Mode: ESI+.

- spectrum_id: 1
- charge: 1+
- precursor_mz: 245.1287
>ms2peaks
[103.0534, 39] C8H7+,
[104.0583, 6],
[110.0521, 10],
[118.0594, 7],
[120.0819, 32] C8H10N+,
[121.0794, 3],
[122.0744, 3],
[126.0401, 9],
[130.0365, 2],
[137.0674, 19],
[138.0799, 4],
[144.0775, 13],
[146.0580, 8],
[154.0727, 100],
[155.0123, 4],
[168.0746, 2],
[173.8095, 9],
[182.0990, 3],
[217.1360, 6]
END
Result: Composition C14H17N2O2+; not identified further. Observed at 9.8 min.
Candidates for C14H16N2O2 [M+H]+, with the chance of each: cyclo(L-Phe-D-Pro), O=C1NC(Cc2ccccc2)C(=O)N2CCCC12 24%; other 76%

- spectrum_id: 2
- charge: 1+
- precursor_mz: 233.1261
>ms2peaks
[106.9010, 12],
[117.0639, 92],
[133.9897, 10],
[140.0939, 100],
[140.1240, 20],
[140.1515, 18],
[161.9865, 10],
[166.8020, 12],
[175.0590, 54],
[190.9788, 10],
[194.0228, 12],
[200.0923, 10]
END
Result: Composition C11H18N2NaO2+; not identified further. Likely class: Carboxylic acids and derivatives. Another ion of the same compound would help confirm this. Observed at 8.7 min.

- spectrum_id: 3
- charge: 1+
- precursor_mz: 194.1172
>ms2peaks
[103.0526, 21],
[117.0696, 5] C9H9+ loss of C2H7NO2,
[119.0483, 6] C8H7O+ loss of C3H9NO,
[121.0643, 100] C8H9O+ loss of C3H7NO,
[122.0678, 42],
[122.0966, 9] C8H12N+ loss of C3H4O2,
[124.1071, 15],
[137.0601, 21] C8H9O2+ loss of C3H7N,
[139.9739, 19],
[176.0740, 4],
[176.1064, 2]
END
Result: Composition C11H16NO2+; not identified further. Observed at 9.5 min.

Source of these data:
Organism or sample type: Salinispora
MS platform: 6520 Quadrupole Time-of-Flight LC/MS
Study design: Salinispora strains were analysed by LC-MS and molecular networking combined with pattern-based genome mining to link biosynthetic gene clusters to their products.
Title: Molecular networking and pattern-based genome mining improves discovery of biosynthetic gene clusters and their products from Salinispora
